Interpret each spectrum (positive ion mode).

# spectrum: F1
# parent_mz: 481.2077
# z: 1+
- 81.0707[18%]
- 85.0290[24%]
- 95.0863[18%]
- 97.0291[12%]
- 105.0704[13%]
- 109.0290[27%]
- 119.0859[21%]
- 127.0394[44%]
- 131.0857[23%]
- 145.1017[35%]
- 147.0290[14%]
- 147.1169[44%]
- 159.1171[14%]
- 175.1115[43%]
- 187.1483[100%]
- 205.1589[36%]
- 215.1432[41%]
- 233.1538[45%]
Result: Ion formula C24H33O10+; adduct and structure open. Estimated probability 0.93. RT = 5.5 min.
Annotated peaks: 81.0707 C6H9+ | 85.0290 C4H5O2+ | 95.0863 C7H11+ | 97.0291 C5H5O2+ | 105.0704 C8H9+ | 109.0290 C6H5O2+ | 119.0859 C9H11+ | 127.0394 C6H7O3+ | 131.0857 C10H11+ | 145.1017 C11H13+ | 147.0290 C5H7O5+ | 147.1169 C11H15+ | 159.1171 C12H15+ | 175.1115 C12H15O+ | 187.1483 C14H19+ | 205.1589 C14H21O+ | 215.1432 C15H19O+ | 233.1538 C15H21O2+

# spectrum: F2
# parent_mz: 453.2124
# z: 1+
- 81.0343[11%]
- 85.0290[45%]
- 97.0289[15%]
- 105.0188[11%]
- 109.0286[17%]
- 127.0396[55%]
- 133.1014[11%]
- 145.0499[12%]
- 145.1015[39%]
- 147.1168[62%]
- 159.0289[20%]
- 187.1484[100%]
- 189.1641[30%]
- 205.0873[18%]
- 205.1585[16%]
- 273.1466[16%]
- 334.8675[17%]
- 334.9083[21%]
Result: Ion formula C23H33O9+; adduct and structure open. Estimated probability 0.93. RT = 5.5 min.
Annotated peaks: 81.0343 C5H5O+ | 85.0290 C4H5O2+ | 97.0289 C5H5O2+ | 105.0188 C3H5O4+ | 109.0286 C6H5O2+ | 127.0396 C6H7O3+ | 133.1014 C10H13+ | 145.0499 C6H9O4+ | 145.1015 C11H13+ | 147.1168 C11H15+ | 159.0289 C6H7O5+ | 187.1484 C14H19+ | 189.1641 C14H21+ | 205.1585 C14H21O+

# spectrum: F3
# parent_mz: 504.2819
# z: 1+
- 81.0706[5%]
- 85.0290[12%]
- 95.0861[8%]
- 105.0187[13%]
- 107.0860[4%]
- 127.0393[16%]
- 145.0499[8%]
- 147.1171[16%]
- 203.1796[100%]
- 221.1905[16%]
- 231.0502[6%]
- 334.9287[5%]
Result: Ion C24H42NO10+, likely [M+NH4]+ of C24H38O10; structure open. Likely class: Prenol lipids. Estimated probability 0.99. RT = 5.6 min.
Annotated peaks: 81.0706 C6H9+ | 85.0290 C4H5O2+ | 95.0861 C7H11+ | 105.0187 C3H5O4+ | 107.0860 C8H11+ | 127.0393 C6H7O3+ | 145.0499 C6H9O4+ | 147.1171 C11H15+ | 203.1796 C15H23+ | 221.1905 C15H25O+ | 231.0502 C9H11O7+

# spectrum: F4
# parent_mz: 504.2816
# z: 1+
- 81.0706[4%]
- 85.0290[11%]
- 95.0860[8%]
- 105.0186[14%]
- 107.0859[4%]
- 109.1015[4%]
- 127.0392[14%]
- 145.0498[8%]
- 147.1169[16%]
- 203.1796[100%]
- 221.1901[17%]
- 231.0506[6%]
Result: Ion C24H42NO10+, likely [M+NH4]+ of C24H38O10; structure open. Likely class: Prenol lipids. Estimated probability 0.99. RT = 5.6 min.
Annotated peaks: 81.0706 C6H9+ | 85.0290 C4H5O2+ | 95.0860 C7H11+ | 105.0186 C3H5O4+ | 107.0859 C8H11+ | 109.1015 C8H13+ | 127.0392 C6H7O3+ | 145.0498 C6H9O4+ | 147.1169 C11H15+ | 203.1796 C15H23+ | 221.1901 C15H25O+ | 231.0506 C9H11O7+

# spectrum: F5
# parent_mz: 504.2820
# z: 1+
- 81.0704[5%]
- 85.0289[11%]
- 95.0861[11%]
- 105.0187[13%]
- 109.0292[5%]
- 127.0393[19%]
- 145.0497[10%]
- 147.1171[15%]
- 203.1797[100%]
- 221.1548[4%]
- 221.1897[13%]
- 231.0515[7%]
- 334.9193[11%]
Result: Ion C24H42NO10+, likely [M+NH4]+ of C24H38O10; structure open. Likely class: Prenol lipids. Estimated probability 0.96. RT = 5.6 min.
Annotated peaks: 81.0704 C6H9+ | 85.0289 C4H5O2+ | 95.0861 C7H11+ | 105.0187 C3H5O4+ | 109.0292 C6H5O2+ | 127.0393 C6H7O3+ | 145.0497 C6H9O4+ | 147.1171 C11H15+ | 203.1797 C15H23+ | 221.1548 C14H21O2+ | 221.1897 C15H25O+

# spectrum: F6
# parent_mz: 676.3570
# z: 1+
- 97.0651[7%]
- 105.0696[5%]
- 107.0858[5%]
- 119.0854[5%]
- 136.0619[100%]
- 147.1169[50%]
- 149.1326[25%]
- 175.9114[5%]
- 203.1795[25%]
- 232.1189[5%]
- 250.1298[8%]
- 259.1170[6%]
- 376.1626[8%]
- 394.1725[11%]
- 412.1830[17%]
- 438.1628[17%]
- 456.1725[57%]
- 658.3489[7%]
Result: Level 4: C37H44F3N7O2 | [M+H]+. RT = 5.7 min.
Annotated peaks: 97.0651 C6H9O+ | 105.0696 C8H9+ | 119.0854 C9H11+ | 136.0619 C5H6N5+ | 147.1169 C11H15+ | 149.1326 C11H17+ | 203.1795 C15H23+ | 232.1189 C11H14N5O+ | 250.1298 C11H16N5O2+ | 259.1170 C11H14F3N4+ | 438.1628 C27H21FN3O2+ | 456.1725 C25H20F2N7+ | 658.3489 C37H43F3N7O+ (H2O lost)

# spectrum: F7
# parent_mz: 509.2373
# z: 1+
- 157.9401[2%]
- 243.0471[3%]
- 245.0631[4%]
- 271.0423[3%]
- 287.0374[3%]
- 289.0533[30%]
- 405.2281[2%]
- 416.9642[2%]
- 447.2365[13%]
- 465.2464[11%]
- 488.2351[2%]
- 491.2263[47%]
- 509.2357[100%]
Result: Ion C24H38NaO10+, likely [M+Na]+ of C24H38O10; structure open. Estimated probability 0.98. RT = 5.7 min.
Annotated peaks: 243.0471 C8H12NaO7+ | 245.0631 C8H14NaO7+ | 271.0423 C9H12NaO8+ | 287.0374 C9H12NaO9+ | 289.0533 C9H14NaO9+ | 405.2281 C23H33O6+ | 447.2365 C23H36NaO7+ (CH2O3 lost) | 465.2464 C23H38NaO8+ (CO2 lost) | 491.2263 C24H36NaO9+ (H2O lost) | 509.2357 C24H38NaO10+ (precursor)

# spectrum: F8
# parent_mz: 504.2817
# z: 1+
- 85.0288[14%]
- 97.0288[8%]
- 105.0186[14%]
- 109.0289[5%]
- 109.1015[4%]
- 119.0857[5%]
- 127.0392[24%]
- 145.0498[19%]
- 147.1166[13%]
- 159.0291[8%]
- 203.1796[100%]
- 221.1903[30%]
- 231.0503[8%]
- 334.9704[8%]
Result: Ion C24H42NO10+, likely [M+NH4]+ of C24H38O10; structure open. Estimated probability 0.98. RT = 5.7 min.
Annotated peaks: 85.0288 C4H5O2+ | 97.0288 C5H5O2+ | 105.0186 C3H5O4+ | 109.0289 C6H5O2+ | 109.1015 C8H13+ | 119.0857 C9H11+ | 127.0392 C6H7O3+ | 145.0498 C6H9O4+ | 147.1166 C11H15+ | 159.0291 C6H7O5+ | 203.1796 C15H23+ | 221.1903 C15H25O+ | 231.0503 C9H11O7+

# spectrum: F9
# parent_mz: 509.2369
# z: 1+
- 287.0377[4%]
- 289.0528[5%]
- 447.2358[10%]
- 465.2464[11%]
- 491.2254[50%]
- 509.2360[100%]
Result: Ion C24H38NaO10+, likely [M+Na]+ of C24H38O10; structure open. Estimated probability 0.97. RT = 5.8 min.
Annotated peaks: 287.0377 C9H12NaO9+ | 289.0528 C9H14NaO9+ | 447.2358 C23H36NaO7+ (CH2O3 lost) | 465.2464 C23H38NaO8+ (CO2 lost) | 491.2254 C24H36NaO9+ (H2O lost) | 509.2360 C24H38NaO10+ (precursor)

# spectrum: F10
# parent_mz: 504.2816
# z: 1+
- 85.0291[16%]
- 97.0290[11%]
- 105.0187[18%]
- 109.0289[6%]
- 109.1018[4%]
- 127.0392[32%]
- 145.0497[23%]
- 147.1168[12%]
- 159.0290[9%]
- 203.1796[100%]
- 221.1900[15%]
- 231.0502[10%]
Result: Ion C24H42NO10+, likely [M+NH4]+ of C24H38O10; structure open. Estimated probability 0.98. RT = 5.8 min.
Annotated peaks: 85.0291 C4H5O2+ | 97.0290 C5H5O2+ | 105.0187 C3H5O4+ | 109.0289 C6H5O2+ | 109.1018 C8H13+ | 127.0392 C6H7O3+ | 145.0497 C6H9O4+ | 147.1168 C11H15+ | 159.0290 C6H7O5+ | 203.1796 C15H23+ | 221.1900 C15H25O+ | 231.0502 C9H11O7+

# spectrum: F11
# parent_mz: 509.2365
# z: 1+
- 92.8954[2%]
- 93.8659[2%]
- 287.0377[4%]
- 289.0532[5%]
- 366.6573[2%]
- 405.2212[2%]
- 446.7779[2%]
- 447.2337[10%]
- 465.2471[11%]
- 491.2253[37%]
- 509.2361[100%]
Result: Ion C24H38NaO10+, likely [M+Na]+ of C24H38O10; structure open. Estimated probability 0.95. RT = 5.8 min.
Annotated peaks: 287.0377 C9H12NaO9+ | 289.0532 C9H14NaO9+ | 447.2337 C23H36NaO7+ (CH2O3 lost) | 465.2471 C23H38NaO8+ (CO2 lost) | 491.2253 C24H36NaO9+ (H2O lost) | 509.2361 C24H38NaO10+ (precursor)

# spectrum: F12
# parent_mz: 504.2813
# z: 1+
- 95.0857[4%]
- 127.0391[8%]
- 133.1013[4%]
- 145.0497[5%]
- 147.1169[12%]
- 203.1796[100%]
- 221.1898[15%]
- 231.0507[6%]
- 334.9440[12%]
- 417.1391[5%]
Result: Ion C24H42NO10+, likely [M+NH4]+ of C24H38O10; structure open. Likely class: Prenol lipids. Estimated probability 0.95. RT = 5.8 min.
Annotated peaks: 95.0857 C7H11+ | 127.0391 C6H7O3+ | 133.1013 C10H13+ | 145.0497 C6H9O4+ | 147.1169 C11H15+ | 203.1796 C15H23+ | 221.1898 C15H25O+ | 231.0507 C9H11O7+

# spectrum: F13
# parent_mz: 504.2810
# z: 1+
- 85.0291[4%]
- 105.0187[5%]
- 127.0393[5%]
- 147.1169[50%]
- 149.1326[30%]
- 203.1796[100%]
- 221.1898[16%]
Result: Ion C24H42NO10+, likely [M+NH4]+ of C24H38O10; structure open. Likely class: Prenol lipids. Estimated probability 0.96. RT = 6.0 min.
Annotated peaks: 85.0291 C4H5O2+ | 105.0187 C3H5O4+ | 127.0393 C6H7O3+ | 147.1169 C11H15+ | 149.1326 C11H17+ | 203.1796 C15H23+ | 221.1898 C15H25O+

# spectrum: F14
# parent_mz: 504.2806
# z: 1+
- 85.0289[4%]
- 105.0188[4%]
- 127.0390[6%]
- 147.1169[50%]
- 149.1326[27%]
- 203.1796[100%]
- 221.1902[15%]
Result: Ion C24H42NO10+, likely [M+NH4]+ of C24H38O10; structure open. Likely class: Prenol lipids. Estimated probability 0.97. RT = 6.0 min.
Annotated peaks: 85.0289 C4H5O2+ | 105.0188 C3H5O4+ | 127.0390 C6H7O3+ | 147.1169 C11H15+ | 149.1326 C11H17+ | 203.1796 C15H23+ | 221.1902 C15H25O+

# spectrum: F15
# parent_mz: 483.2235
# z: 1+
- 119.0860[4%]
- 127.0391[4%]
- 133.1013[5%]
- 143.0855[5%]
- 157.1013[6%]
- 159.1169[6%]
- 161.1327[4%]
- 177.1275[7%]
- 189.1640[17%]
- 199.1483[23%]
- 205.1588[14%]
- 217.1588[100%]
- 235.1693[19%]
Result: Ion formula C24H35O10+; adduct and structure open. Estimated probability 0.98. RT = 6.0 min.
Annotated peaks: 119.0860 C9H11+ | 127.0391 C6H7O3+ | 133.1013 C10H13+ | 143.0855 C11H11+ | 157.1013 C12H13+ | 159.1169 C12H15+ | 161.1327 C12H17+ | 177.1275 C12H17O+ | 189.1640 C14H21+ | 199.1483 C15H19+ | 205.1588 C14H21O+ | 217.1588 C15H21O+ | 235.1693 C15H23O2+

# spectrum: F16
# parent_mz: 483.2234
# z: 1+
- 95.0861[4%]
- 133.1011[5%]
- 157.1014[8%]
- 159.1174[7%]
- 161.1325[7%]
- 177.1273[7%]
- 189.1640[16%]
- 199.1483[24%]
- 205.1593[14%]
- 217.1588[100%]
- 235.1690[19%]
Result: Ion formula C24H35O10+; adduct and structure open. Likely class: Prenol lipids. Estimated probability 0.99. RT = 6.0 min.
Annotated peaks: 95.0861 C7H11+ | 133.1011 C10H13+ | 157.1014 C12H13+ | 159.1174 C12H15+ | 161.1325 C12H17+ | 177.1273 C12H17O+ | 189.1640 C14H21+ | 199.1483 C15H19+ | 205.1593 C14H21O+ | 217.1588 C15H21O+ | 235.1690 C15H23O2+

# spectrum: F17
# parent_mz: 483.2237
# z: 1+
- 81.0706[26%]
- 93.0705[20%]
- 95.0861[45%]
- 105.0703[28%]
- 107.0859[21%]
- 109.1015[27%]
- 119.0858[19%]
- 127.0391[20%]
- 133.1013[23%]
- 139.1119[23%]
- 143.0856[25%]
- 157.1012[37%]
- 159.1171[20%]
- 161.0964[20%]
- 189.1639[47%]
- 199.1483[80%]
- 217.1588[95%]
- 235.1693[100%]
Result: Ion formula C24H35O10+; adduct and structure open. Estimated probability 0.98. RT = 6.1 min.
Annotated peaks: 81.0706 C6H9+ | 93.0705 C7H9+ | 95.0861 C7H11+ | 105.0703 C8H9+ | 107.0859 C8H11+ | 109.1015 C8H13+ | 119.0858 C9H11+ | 127.0391 C6H7O3+ | 133.1013 C10H13+ | 139.1119 C9H15O+ | 143.0856 C11H11+ | 157.1012 C12H13+ | 159.1171 C12H15+ | 161.0964 C11H13O+ | 189.1639 C14H21+ | 199.1483 C15H19+ | 217.1588 C15H21O+ | 235.1693 C15H23O2+

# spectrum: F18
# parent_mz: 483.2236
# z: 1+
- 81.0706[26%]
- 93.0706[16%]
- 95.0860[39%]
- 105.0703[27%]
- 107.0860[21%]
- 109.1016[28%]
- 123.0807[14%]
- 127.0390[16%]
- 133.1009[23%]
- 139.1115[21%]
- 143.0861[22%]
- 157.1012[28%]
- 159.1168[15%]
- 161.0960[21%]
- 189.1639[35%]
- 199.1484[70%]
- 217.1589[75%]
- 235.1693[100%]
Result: Ion formula C24H35O10+; adduct and structure open. Estimated probability 0.98. RT = 6.1 min.
Annotated peaks: 81.0706 C6H9+ | 93.0706 C7H9+ | 95.0860 C7H11+ | 105.0703 C8H9+ | 107.0860 C8H11+ | 109.1016 C8H13+ | 123.0807 C8H11O+ | 127.0390 C6H7O3+ | 133.1009 C10H13+ | 139.1115 C9H15O+ | 143.0861 C11H11+ | 157.1012 C12H13+ | 159.1168 C12H15+ | 161.0960 C11H13O+ | 189.1639 C14H21+ | 199.1484 C15H19+ | 217.1589 C15H21O+ | 235.1693 C15H23O2+

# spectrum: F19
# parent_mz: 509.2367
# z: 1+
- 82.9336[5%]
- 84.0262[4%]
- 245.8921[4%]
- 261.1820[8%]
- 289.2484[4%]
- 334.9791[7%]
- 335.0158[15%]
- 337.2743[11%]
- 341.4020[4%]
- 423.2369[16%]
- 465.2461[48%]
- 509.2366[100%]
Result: Ion C24H38NaO10+, likely [M+Na]+ of C24H38O10; structure open. Estimated probability 0.91. RT = 6.3 min.
Annotated peaks: 261.1820 C15H26NaO2+ | 337.2743 C21H37O3+ | 423.2369 C21H36NaO7+ (C3H2O3 lost) | 465.2461 C23H38NaO8+ (CO2 lost) | 509.2366 C24H38NaO10+ (precursor)

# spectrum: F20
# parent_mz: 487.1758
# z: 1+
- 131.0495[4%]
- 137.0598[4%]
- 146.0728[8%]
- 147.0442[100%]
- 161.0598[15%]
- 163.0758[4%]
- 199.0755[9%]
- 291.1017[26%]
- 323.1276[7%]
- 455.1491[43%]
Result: Ion formula C29H27O7+; adduct and structure open. Estimated probability 0.94. RT = 7.4 min.
Annotated peaks: 131.0495 C9H7O+ | 137.0598 C8H9O2+ | 147.0442 C9H7O2+ | 161.0598 C10H9O2+ | 163.0758 C10H11O2+ | 199.0755 C13H11O2+ | 291.1017 C19H15O3+ | 323.1276 C20H19O4+ | 455.1491 C28H23O6+ (CH4O lost)

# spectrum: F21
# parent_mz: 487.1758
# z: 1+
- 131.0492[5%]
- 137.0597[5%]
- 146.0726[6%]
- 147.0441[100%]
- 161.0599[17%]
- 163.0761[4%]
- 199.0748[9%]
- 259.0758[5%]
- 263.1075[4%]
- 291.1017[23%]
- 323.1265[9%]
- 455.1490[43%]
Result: Ion formula C29H27O7+; adduct and structure open. Estimated probability 0.94. RT = 7.4 min.
Annotated peaks: 131.0492 C9H7O+ | 137.0597 C8H9O2+ | 147.0441 C9H7O2+ | 161.0599 C10H9O2+ | 163.0761 C10H11O2+ | 199.0748 C13H11O2+ | 259.0758 C18H11O2+ | 263.1075 C18H15O2+ | 291.1017 C19H15O3+ | 323.1265 C20H19O4+ | 455.1490 C28H23O6+ (CH4O lost)

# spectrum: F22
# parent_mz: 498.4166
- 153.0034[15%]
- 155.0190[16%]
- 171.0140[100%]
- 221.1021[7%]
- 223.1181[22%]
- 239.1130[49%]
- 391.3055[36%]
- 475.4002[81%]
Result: No confident match or formula. RT = 7.5 min

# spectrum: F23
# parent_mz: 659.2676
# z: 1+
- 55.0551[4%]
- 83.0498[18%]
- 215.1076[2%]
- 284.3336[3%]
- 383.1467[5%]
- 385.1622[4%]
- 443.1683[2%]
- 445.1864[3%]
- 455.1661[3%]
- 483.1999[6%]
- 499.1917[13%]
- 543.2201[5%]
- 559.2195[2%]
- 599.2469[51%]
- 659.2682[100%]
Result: Ion C32H44NaO13+, likely [M+Na]+ of C32H44O13; structure open. Estimated probability 0.99. RT = 7.6 min.
Annotated peaks: 55.0551 C4H7+ | 83.0498 C5H7O+ | 215.1076 C14H15O2+ | 383.1467 C20H24NaO6+ | 385.1622 C20H26NaO6+ | 445.1864 C24H29O8+ | 455.1661 C23H28NaO8+ | 543.2201 C27H36NaO10+ | 559.2195 C29H35O11+ | 599.2469 C30H40NaO11+ (C2H4O2 lost) | 659.2682 C32H44NaO13+ (precursor)

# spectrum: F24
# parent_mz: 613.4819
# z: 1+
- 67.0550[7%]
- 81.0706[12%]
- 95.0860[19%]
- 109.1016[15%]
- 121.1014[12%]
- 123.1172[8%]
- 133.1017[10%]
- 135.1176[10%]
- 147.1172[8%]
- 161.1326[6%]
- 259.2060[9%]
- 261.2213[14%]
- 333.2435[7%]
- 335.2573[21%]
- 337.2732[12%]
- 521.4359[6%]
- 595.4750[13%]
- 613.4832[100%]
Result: Ion C39H65O5+, likely [M+H]+ of C39H64O5; structure open. Estimated probability 0.97. RT = 7.6 min.
Annotated peaks: 67.0550 C5H7+ | 81.0706 C6H9+ | 95.0860 C7H11+ | 109.1016 C8H13+ | 121.1014 C9H13+ | 123.1172 C9H15+ | 133.1017 C10H13+ | 135.1176 C10H15+ | 147.1172 C11H15+ | 161.1326 C12H17+ | 259.2060 C18H27O+ | 261.2213 C18H29O+ | 333.2435 C21H33O3+ | 335.2573 C21H35O3+ | 337.2732 C21H37O3+ | 521.4359 C36H57O2+ (C3H8O3 lost) | 595.4750 C39H63O4+ (H2O lost) | 613.4832 C39H65O5+ (precursor)

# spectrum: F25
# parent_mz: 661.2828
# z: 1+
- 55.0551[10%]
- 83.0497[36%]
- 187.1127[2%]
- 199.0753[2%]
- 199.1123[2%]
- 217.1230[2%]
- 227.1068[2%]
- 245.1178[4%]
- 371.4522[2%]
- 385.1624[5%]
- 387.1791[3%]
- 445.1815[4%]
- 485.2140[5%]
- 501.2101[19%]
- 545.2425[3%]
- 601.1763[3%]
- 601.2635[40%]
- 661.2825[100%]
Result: Ion C32H46NaO13+, likely [M+Na]+ of C32H46O13; structure open. Estimated probability 0.98. RT = 7.6 min.
Annotated peaks: 55.0551 C4H7+ | 83.0497 C5H7O+ | 187.1127 C13H15O+ | 199.0753 C13H11O2+ | 199.1123 C14H15O+ | 217.1230 C14H17O2+ | 227.1068 C15H15O2+ | 245.1178 C15H17O3+ | 385.1624 C20H26NaO6+ | 445.1815 C22H30NaO8+ | 485.2140 C25H34NaO8+ | 601.2635 C30H42NaO11+ (C2H4O2 lost) | 661.2825 C32H46NaO13+ (precursor)

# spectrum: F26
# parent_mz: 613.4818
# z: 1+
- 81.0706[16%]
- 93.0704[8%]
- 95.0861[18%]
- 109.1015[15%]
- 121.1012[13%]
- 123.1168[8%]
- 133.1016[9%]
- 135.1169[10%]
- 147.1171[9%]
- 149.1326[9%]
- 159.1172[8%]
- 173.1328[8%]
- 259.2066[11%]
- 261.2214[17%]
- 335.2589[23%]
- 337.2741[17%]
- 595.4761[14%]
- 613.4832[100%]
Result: Ion C39H65O5+, likely [M+H]+ of C39H64O5; structure open. Likely class: Glycerolipids. Estimated probability 0.97. RT = 7.6 min.
Annotated peaks: 81.0706 C6H9+ | 93.0704 C7H9+ | 95.0861 C7H11+ | 109.1015 C8H13+ | 121.1012 C9H13+ | 123.1168 C9H15+ | 133.1016 C10H13+ | 135.1169 C10H15+ | 147.1171 C11H15+ | 149.1326 C11H17+ | 159.1172 C12H15+ | 173.1328 C13H17+ | 259.2066 C18H27O+ | 261.2214 C18H29O+ | 335.2589 C21H35O3+ | 337.2741 C21H37O3+ | 613.4832 C39H65O5+ (precursor)

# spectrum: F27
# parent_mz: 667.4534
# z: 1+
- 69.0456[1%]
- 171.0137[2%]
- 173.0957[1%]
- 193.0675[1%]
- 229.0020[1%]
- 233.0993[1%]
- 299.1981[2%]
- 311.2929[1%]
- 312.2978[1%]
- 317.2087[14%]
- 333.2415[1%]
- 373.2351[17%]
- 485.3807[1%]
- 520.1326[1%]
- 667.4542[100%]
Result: Ion C39H64NaO7+, likely [M+Na]+ of C39H64O7; structure open. Estimated probability 0.96. RT = 7.6 min.
Annotated peaks: 173.0957 C12H13O+ | 233.0993 C8H18NaO6+ | 299.1981 C18H28NaO2+ | 317.2087 C18H30NaO3+ | 373.2351 C21H34NaO4+ | 485.3807 C26H54NaO6+ | 667.4542 C39H64NaO7+ (precursor)
Possible structures for C39H64O7 [M+Na]+ (probability): DG(9D3/9D3/0:0), CCCc1oc(CCCCCCCCC(=O)OCC(CO)OC(=O)CCCCCCCCc2oc(CCC)c(C)c2C)c(C)c1C 0.48 | CCCCCCc1ccc(CCCCCCCC(=O)OCC(O)COC(=O)CCCCCCCc2ccc(CCCCCC)o2)o1 0.04 | something else 0.48

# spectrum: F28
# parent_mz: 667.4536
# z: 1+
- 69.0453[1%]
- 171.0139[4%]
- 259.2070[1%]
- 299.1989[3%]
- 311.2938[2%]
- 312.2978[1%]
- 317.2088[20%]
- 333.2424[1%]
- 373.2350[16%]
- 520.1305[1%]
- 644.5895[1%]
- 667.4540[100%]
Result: Ion C39H64NaO7+, likely [M+Na]+ of C39H64O7; structure open. Estimated probability 0.96. RT = 7.7 min.
Annotated peaks: 259.2070 C18H27O+ | 299.1989 C18H28NaO2+ | 311.2938 C20H39O2+ | 317.2088 C18H30NaO3+ | 333.2424 C21H33O3+ | 373.2350 C21H34NaO4+ | 667.4540 C39H64NaO7+ (precursor)
Possible structures for C39H64O7 [M+Na]+ (probability): DG(9D3/9D3/0:0), CCCc1oc(CCCCCCCCC(=O)OCC(CO)OC(=O)CCCCCCCCc2oc(CCC)c(C)c2C)c(C)c1C 0.48 | CCCCCCc1ccc(CCCCCCCC(=O)OCC(O)COC(=O)CCCCCCCc2ccc(CCCCCC)o2)o1 0.04 | something else 0.48

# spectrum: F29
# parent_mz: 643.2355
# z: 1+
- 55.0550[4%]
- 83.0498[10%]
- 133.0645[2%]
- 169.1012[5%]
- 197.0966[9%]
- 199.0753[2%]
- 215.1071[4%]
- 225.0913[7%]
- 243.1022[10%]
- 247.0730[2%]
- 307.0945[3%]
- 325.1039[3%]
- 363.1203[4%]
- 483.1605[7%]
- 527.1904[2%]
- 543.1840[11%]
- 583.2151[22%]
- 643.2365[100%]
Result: Ion C31H40NaO13+, likely [M+Na]+ of C31H40O13; structure open. Likely class: Prenol lipids. Estimated probability 0.98. RT = 7.7 min.
Annotated peaks: 55.0550 C4H7+ | 83.0498 C5H7O+ | 133.0645 C9H9O+ | 169.1012 C13H13+ | 197.0966 C14H13O+ | 199.0753 C13H11O2+ | 215.1071 C14H15O2+ | 225.0913 C15H13O2+ | 243.1022 C15H15O3+ | 247.0730 C15H12NaO2+ | 307.0945 C17H16NaO4+ | 325.1039 C17H18NaO5+ | 363.1203 C20H20NaO5+ | 583.2151 C29H36NaO11+ (C2H4O2 lost) | 643.2365 C31H40NaO13+ (precursor)

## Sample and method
Organism: Arnoglossum plantagineum
MS platform: Orbitrap Fusion
This injection: setting: botanical garden, adult live plants; material: flower
Title: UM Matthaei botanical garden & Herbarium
